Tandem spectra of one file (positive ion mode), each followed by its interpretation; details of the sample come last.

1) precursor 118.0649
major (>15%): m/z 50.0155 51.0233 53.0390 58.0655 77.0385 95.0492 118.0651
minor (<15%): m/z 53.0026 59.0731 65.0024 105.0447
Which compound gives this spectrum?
The ion is C8H8N+. Eluted at 14.9 min.
Annotated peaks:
  118.0651: C8H8N+ precursor
  77.0385: C6H5+
  53.0390: C4H5+
  51.0233: C4H3+
  50.0155: C4H2+•

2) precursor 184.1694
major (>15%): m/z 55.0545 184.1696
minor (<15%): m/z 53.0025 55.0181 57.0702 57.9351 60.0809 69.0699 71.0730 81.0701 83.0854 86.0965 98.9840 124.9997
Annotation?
The ion is C11H22NO+. Eluted at 14.9 min.
Annotated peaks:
  184.1696: C11H22NO+ precursor
  86.0965: C5H12N+
  83.0854: C6H11+
  81.0701: C6H9+
  69.0699: C5H9+
  60.0809: C3H10N+
  57.0702: C4H9+
  55.0545: C4H7+
  55.0181: C3H3O+
  53.0025: C3HO+

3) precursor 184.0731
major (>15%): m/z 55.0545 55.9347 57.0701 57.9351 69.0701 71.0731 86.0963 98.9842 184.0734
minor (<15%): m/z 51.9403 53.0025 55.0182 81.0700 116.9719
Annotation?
The ion is C5H15NO4P+. May be an in-source fragment. Eluted at 15.2 min.
Annotated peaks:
  184.0734: C5H15NO4P+ precursor
  98.9842: H4O4P+
  86.0963: C5H12N+
  69.0701: C5H9+
  57.0701: C4H9+
  55.0545: C4H7+
  55.0182: C3H3O+
  53.0025: C3HO+

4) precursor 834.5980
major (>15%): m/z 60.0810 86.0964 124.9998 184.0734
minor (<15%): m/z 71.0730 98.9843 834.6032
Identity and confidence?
Fragments are those of a phosphatidylcholine. Mass fits PC 40:6, C48H84NO8P, as [M+H]+. Eluted at 15.0 min.
Annotated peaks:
  834.6032: C48H85NO8P+ precursor
  184.0734: C5H15NO4P+
  124.9998: C2H6O4P+
  98.9843: H4O4P+
  86.0964: C5H12N+
  60.0810: C3H10N+

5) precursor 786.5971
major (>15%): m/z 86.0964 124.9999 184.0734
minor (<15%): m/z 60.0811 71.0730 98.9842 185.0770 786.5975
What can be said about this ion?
Fragments are those of a phosphatidylcholine. Mass fits PC 36:2, C44H84NO8P, as [M+H]+. Eluted at 15.3 min.
Annotated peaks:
  786.5975: C44H85NO8P+ precursor
  184.0734: C5H15NO4P+
  124.9999: C2H6O4P+
  98.9842: H4O4P+
  86.0964: C5H12N+
  60.0811: C3H10N+

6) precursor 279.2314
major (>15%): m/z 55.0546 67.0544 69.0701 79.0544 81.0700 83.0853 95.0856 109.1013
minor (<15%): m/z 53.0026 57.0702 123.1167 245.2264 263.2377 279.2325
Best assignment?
The ion is C18H31O2+. Eluted at 15.0 min.
Annotated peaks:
  279.2325: C18H31O2+ precursor
  123.1167: C9H15+
  109.1013: C8H13+
  95.0856: C7H11+
  83.0853: C6H11+
  81.0700: C6H9+
  79.0544: C6H7+
  69.0701: C5H9+
  67.0544: C5H7+
  57.0702: C4H9+
  55.0546: C4H7+
  53.0026: C3HO+

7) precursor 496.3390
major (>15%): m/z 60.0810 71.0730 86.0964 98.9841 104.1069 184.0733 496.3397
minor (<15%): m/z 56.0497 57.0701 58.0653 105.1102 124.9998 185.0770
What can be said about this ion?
[M+H]+ of LPC 16:0, C24H50NO7P (rule-based lipid annotation). Branching and the place of the chain on the backbone are not determined. Eluted at 15.1 min.
Annotated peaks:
  496.3397: C24H51NO7P+ precursor
  184.0733: C5H15NO4P+
  124.9998: C2H6O4P+
  104.1069: C5H14NO+
  98.9841: H4O4P+
  86.0964: C5H12N+
  60.0810: C3H10N+
  58.0653: C3H8N+
  56.0497: C3H6N+

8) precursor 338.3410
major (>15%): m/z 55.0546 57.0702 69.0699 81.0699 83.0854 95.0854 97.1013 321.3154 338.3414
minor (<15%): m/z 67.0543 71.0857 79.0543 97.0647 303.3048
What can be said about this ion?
C22H43NO, [M+H]+: FA 22:1 amide or an isomer (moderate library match). Double-bond position and branching are not determined. Eluted at 15.1 min.
Annotated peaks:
  338.3414: C22H44NO+ precursor
  321.3154: C22H41O+
  303.3048: C22H39+
  97.1013: C7H13+
  97.0647: C6H9O+
  95.0854: C7H11+
  83.0854: C6H11+
  81.0699: C6H9+
  79.0543: C6H7+
  71.0857: C5H11+
  69.0699: C5H9+
  67.0543: C5H7+
  57.0702: C4H9+
  55.0546: C4H7+

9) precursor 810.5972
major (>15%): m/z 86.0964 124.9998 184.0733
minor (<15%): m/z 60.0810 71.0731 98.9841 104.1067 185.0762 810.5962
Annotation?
phosphatidylcholine; PC 38:4; C46H84NO8P; [M+H]+. Eluted at 15.1 min.
Annotated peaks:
  810.5962: C46H85NO8P+ precursor
  184.0733: C5H15NO4P+
  124.9998: C2H6O4P+
  98.9841: H4O4P+
  86.0964: C5H12N+
  60.0810: C3H10N+

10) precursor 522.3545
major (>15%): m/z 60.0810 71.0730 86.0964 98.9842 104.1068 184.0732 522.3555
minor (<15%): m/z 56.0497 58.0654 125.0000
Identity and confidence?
Level 3: LPC 18:1 | C26H52NO7P | [M+H]+. Eluted at 14.9 min.
Annotated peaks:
  522.3555: C26H53NO7P+ precursor
  184.0732: C5H15NO4P+
  125.0000: C2H6O4P+
  104.1068: C5H14NO+
  98.9842: H4O4P+
  86.0964: C5H12N+
  60.0810: C3H10N+
  56.0497: C3H6N+

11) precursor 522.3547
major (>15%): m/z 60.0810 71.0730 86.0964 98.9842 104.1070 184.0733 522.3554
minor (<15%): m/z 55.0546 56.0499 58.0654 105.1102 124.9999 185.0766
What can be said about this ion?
LPC 18:1, C26H52NO7P, [M+H]+; lysophosphatidylcholine by its class-specific fragments. The chain is known only by its carbons and double bonds. Eluted at 15.3 min.
Annotated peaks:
  522.3554: C26H53NO7P+ precursor
  184.0733: C5H15NO4P+
  124.9999: C2H6O4P+
  104.1070: C5H14NO+
  98.9842: H4O4P+
  86.0964: C5H12N+
  60.0810: C3H10N+
  58.0654: C3H8N+
  56.0499: C3H6N+
  55.0546: C4H7+

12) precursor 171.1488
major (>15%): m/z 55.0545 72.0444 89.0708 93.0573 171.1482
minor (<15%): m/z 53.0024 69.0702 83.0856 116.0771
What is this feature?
Ion C9H19N2O+, likely [M+H]+ of C9H18N2O; structure open. Eluted at 15.2 min.
Annotated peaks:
  171.1482: C9H19N2O+ precursor
  93.0573: C6H7N+•
  89.0708: C3H9N2O+
  83.0856: C6H11+
  72.0444: C3H6NO+
  69.0702: C5H9+
  55.0545: C4H7+
  53.0024: C3HO+
Ranked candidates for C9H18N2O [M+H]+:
  0.41 3-Cyclohexyl-1,1-dimethylurea, CN(C)C(=O)NC1CCCCC1
  0.59 something else

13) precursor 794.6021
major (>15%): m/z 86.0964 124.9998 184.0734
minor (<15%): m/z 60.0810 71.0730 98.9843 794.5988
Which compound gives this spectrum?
ether phosphatidylcholine; PC O-38:5; C46H84NO7P; [M+H]+. Sum composition; the individual chains are not resolved. Eluted at 15.1 min.
Annotated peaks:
  794.5988: C46H85NO7P+ precursor
  184.0734: C5H15NO4P+
  124.9998: C2H6O4P+
  98.9843: H4O4P+
  86.0964: C5H12N+
  60.0810: C3H10N+

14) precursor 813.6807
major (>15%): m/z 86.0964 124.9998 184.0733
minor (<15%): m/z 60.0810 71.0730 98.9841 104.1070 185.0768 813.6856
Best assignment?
[M+H]+ of SM 42:2;O2, C47H93N2O6P (rule-based lipid annotation). Only the total of carbons and double bonds is known. Eluted at 14.9 min.
Annotated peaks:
  813.6856: C47H94N2O6P+ precursor
  184.0733: C5H15NO4P+
  124.9998: C2H6O4P+
  98.9841: H4O4P+
  86.0964: C5H12N+
  60.0810: C3H10N+

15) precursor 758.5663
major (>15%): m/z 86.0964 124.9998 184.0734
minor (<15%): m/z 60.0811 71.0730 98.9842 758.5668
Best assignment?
Level 3: PC 34:2 | C42H80NO8P | [M+H]+. Eluted at 15.0 min.
Annotated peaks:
  758.5668: C42H81NO8P+ precursor
  184.0734: C5H15NO4P+
  124.9998: C2H6O4P+
  98.9842: H4O4P+
  86.0964: C5H12N+
  60.0811: C3H10N+

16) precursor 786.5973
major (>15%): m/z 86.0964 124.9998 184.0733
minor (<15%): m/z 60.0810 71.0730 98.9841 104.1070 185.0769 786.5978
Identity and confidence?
phosphatidylcholine; PC 36:2; C44H84NO8P; [M+H]+. Sum composition; the individual chains are not resolved. Eluted at 14.9 min.
Annotated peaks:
  786.5978: C44H85NO8P+ precursor
  184.0733: C5H15NO4P+
  124.9998: C2H6O4P+
  98.9841: H4O4P+
  86.0964: C5H12N+
  60.0810: C3H10N+

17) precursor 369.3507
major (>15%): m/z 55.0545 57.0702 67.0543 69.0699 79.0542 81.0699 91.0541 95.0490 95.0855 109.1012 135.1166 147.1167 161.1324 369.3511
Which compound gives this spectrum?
Level 4: C27H45+. Eluted at 15.0 min.
Annotated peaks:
  369.3511: C27H45+ precursor
  161.1324: C12H17+
  147.1167: C11H15+
  135.1166: C10H15+
  109.1012: C8H13+
  95.0855: C7H11+
  91.0541: C7H7+
  81.0699: C6H9+
  79.0542: C6H7+
  69.0699: C5H9+
  67.0543: C5H7+
  57.0702: C4H9+
  55.0545: C4H7+

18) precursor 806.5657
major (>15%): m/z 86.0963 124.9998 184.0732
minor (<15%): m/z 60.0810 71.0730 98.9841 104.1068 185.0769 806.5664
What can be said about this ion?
[M+H]+ of PC 38:6, C46H80NO8P (rule-based lipid annotation). Only the total of carbons and double bonds is known. Eluted at 15.2 min.
Annotated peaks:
  806.5664: C46H81NO8P+ precursor
  184.0732: C5H15NO4P+
  124.9998: C2H6O4P+
  98.9841: H4O4P+
  86.0963: C5H12N+
  60.0810: C3H10N+

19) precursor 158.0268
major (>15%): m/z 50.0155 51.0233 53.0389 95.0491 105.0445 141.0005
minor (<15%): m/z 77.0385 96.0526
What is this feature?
[M+H]+ of Benzenesulfonamide (C6H7NO2S); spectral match. NS(=O)(=O)c1ccccc1. Eluted at 15.0 min.
Annotated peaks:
  95.0491: C6H7O+
  77.0385: C6H5+ phenyl
  53.0389: C4H5+
  51.0233: C4H3+
  50.0155: C4H2+•

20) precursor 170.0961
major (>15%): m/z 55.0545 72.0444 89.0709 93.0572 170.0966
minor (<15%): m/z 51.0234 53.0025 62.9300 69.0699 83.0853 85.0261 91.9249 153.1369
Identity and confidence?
The ion is C12H12N+. Eluted at 15.2 min.
Annotated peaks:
  170.0966: C12H12N+ precursor
  93.0572: C6H7N+•
  55.0545: C4H7+
  51.0234: C4H3+

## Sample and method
Organism or sample type: Homo sapiens
MS platform: Q Exactive
Clinical group: first episode psychosis
Material: plasma
Study: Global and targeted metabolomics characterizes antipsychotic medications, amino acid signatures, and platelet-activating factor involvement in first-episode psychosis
